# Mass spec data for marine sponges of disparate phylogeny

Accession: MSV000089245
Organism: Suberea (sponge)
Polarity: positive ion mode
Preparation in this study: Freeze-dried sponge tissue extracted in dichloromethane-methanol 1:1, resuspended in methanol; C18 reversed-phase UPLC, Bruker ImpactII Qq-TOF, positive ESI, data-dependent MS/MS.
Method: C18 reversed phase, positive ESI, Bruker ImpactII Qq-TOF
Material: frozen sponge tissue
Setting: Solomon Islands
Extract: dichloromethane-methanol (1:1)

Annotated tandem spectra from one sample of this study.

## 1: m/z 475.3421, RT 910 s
331.2624 | 100 (C22H35O2+ (loss of C7H12O3)); 95.0854 | 31 (C7H11+); 332.2660 | 22; 349.2728 | 20 (C22H37O3+ (loss of C7H10O2)); 109.1010 | 8 (C8H13+); 123.1169 | 6 (C9H15+); 191.1057 | 5 (C12H15O2+); 350.2755 | 5
145.1000 | 4; 127.0754 | 4 (C7H11O2+)
Annotation: Composition C29H47O5+; not identified further. (p = 0.94)

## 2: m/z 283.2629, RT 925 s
247.2414 | 100 (C18H31+ (loss of 2 H2O)); 265.2521 | 94 (C18H33O+ (loss of H2O)); 121.1012 | 47 (C9H13+ (loss of C9H22O2)); 97.1012 | 46 (C7H13+ (loss of C11H22O2)); 95.0856 | 45 (C7H11+ (loss of C11H24O2)); 149.1323 | 43 (C11H17+ (loss of C7H18O2)); 135.1167 | 43 (C10H15+ (loss of C8H20O2)); 83.0856 | 41 (C6H11+)
97.0645 | 37 (C6H9O+ (loss of C12H26O)); 139.1113 | 36 (C9H15O+ (loss of C9H20O)); 93.0699 | 34 (C7H9+ (loss of C11H26O2)); 153.1268 | 32 (C10H17O+ (loss of C8H18O)); 163.1482 | 31; 167.1427 | 31 (C11H19O+ (loss of C7H16O)); 107.0857 | 30 (C8H11+ (loss of C10H24O2)); 109.1008 | 30 (C8H13+ (loss of C10H22O2))
81.0697 | 30 (C6H9+); 125.0961 | 29 (C8H13O+ (loss of C10H22O))
Annotation: Composition C18H35O2+; not identified further. (p = 1.00)

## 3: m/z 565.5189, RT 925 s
265.2523 | 100 (C18H33O+); 283.2629 | 88 (C18H35O2+); 247.2419 | 21 (C18H31+); 266.2563 | 18; 284.2667 | 15; 529.4982 | 14 (C36H65O2+ (loss of 2 H2O)); 104.1070 | 13; 135.1171 | 12 (C10H15+)
95.0857 | 11 (C7H11+); 121.1011 | 10 (C9H13+); 547.5092 | 10 (C36H67O3+ (loss of H2O)); 149.1324 | 10 (C11H17+); 97.1012 | 10 (C7H13+); 109.1011 | 10 (C8H13+); 184.0727 | 8; 83.0861 | 8 (C6H11+)
325.8839 | 8; 163.1475 | 8 (C12H19+)
Annotation: Composition C36H69O4+; not identified further. Class: Fatty Acyls. (p = 1.00)

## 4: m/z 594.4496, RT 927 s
184.0730 | 100 (C5H15NO4P+); 594.4489 | 63 (precursor); 104.1068 | 44 (C5H14NO+); 86.0962 | 8 (C5H12N+); 124.9993 | 7 (C2H6O4P+); 185.0764 | 6
Annotation: [M+H]+ of LPC 23:0, C31H64NO7P (rule-based lipid annotation).

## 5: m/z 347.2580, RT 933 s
347.2582 | 100 (precursor); 121.0647 | 28 (C8H9O+); 163.1115 | 22 (C11H15O+ (loss of C11H20O2)); 109.0647 | 15 (C7H9O+); 97.0649 | 8 (C6H9O+); 315.2319 | 8 (C21H31O2+ (loss of CH4O)); 165.1272 | 8 (C11H17O+ (loss of C11H18O2)); 93.0698 | 6 (C7H9+)
119.0853 | 5 (C9H11+); 145.1010 | 5 (C11H13+); 105.0697 | 5 (C8H9+); 81.0702 | 5 (C6H9+); 107.0853 | 4 (C8H11+); 135.0805 | 4 (C9H11O+); 95.0857 | 4 (C7H11+); 121.1011 | 4 (C9H13+)
329.2469 | 4 (C22H33O2+ (loss of H2O)); 133.1016 | 4 (C10H13+)
Annotation: Composition C22H35O3+; not identified further. (p = 0.98).
Structure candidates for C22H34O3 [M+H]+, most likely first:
COC1(OC)CCC2=C(CC(C)C3C2C(C)CC2(C)C(=O)CCC32)C1: 0.15
COC1(OC)CCC2=C(CC(C)C3C2CCC2(C)C(=O)C(C)CC32)C1: 0.07
something else: 0.78

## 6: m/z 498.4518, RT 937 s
498.4513 | 100 (precursor); 85.0285 | 54 (C4H5O2+); 140.0379 | 9; 144.1020 | 4 (C7H14NO2+)
Annotation: Composition C30H60NO4+; not identified further. Class: Fatty Acyls. (p = 0.99)

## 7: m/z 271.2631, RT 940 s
271.2628 | 100 (precursor); 85.1013 | 12 (C6H13+ (loss of C11H22O2)); 71.0856 | 8 (C5H11+); 95.0853 | 6 (C7H11+ (loss of C10H24O2)); 139.1117 | 6 (C9H15O+ (loss of C8H20O)); 83.0852 | 5 (C6H11+ (loss of C11H24O2)); 167.1428 | 5; 149.1325 | 5 (C11H17+ (loss of C6H18O2))
97.1009 | 5 (C7H13+ (loss of C10H22O2)); 89.0598 | 4; 103.0756 | 4 (C5H11O2+ (loss of C12H24)); 135.1165 | 4 (C10H15+ (loss of C7H20O2)); 251.2370 | 4; 81.0694 | 4 (C6H9+ (loss of C11H26O2)); 107.0855 | 4 (C8H11+ (loss of C9H24O2)); 153.1274 | 4
189.9999 | 4; 181.1591 | 4
Annotation: C17H35O2+; most likely C17H34O2 as [M+H]+. No structure assigned. Class: Fatty Acyls. (p = 0.94)

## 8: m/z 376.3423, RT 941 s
341.3045 | 100 (C21H41O3+ (loss of H2O + NH3)); 267.2680 | 70 (C18H35O+ (loss of C3H11NO3)); 342.3087 | 23; 359.3161 | 23 (C21H43O4+ (loss of NH3)); 95.0853 | 15 (C7H11+); 268.2714 | 11; 85.1014 | 9 (C6H13+); 109.1011 | 9 (C8H13+)
360.3186 | 7; 97.1015 | 7 (C7H13+); 81.0699 | 6 (C6H9+); 285.2784 | 6 (C18H37O2+ (loss of C3H9NO2)); 71.0856 | 6 (C5H11+); 123.1163 | 4 (C9H15+)
Annotation: C21H42O4, [M+NH4]+: MG 18:0 or an isomer (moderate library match). Belongs to monoacylglycerol.

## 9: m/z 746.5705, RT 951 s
184.0730 | 100 (C5H15NO4P+); 746.5697 | 14 (precursor); 168.0779 | 10 (C5H15NO3P+); 204.0848 | 6; 185.0764 | 5
Annotation: C41H81NO8P+; most likely C41H80NO8P as [M+H]+. No structure assigned. Class: Glycerophospholipids. (p = 0.97)

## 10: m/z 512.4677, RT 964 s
512.4671 | 100 (precursor); 85.0284 | 85 (C4H5O2+); 144.1023 | 5 (C7H14NO2+); 86.0319 | 4
Annotation: Composition C31H62NO4+; not identified further. Class: Fatty Acyls. (p = 1.00)

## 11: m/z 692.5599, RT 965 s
184.0733 | 100 (C5H15NO4P+); 692.5589 | 27 (precursor); 115.0866 | 14; 185.0758 | 7
Annotation: Lipid: PC O-30:0 (C38H78NO7P, [M+H]+).

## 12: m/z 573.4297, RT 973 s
443.3658 | 100 (C25H51N2O2S+ (loss of C6H10O3)); 149.0739 | 56 (C5H13N2OS+); 444.3689 | 27; 555.4180 | 24 (C31H59N2O4S+ (loss of H2O)); 261.1270 | 14; 132.0477 | 10 (C5H10NOS+); 366.3362 | 8 (C23H44NO2+); 556.4205 | 8
95.0853 | 7 (C7H11+); 131.0634 | 7 (C5H11N2S+); 102.0370 | 6 (C4H8NS+); 445.3675 | 5; 111.1165 | 5 (C8H15+); 123.1171 | 5 (C9H15+); 109.1010 | 4 (C8H13+)
Annotation: C31H61N2O5S+; most likely C31H60N2O5S as [M+H]+. No structure assigned. Class: Fatty Acyls. (p = 0.90).
Structure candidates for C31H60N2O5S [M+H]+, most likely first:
CCCCCCCCCCCCCCCCCCCC(=O)SCCNC(=O)CCNC(=O)C(O)C(C)(C)CO (in silico): 0.21
something else: 0.79
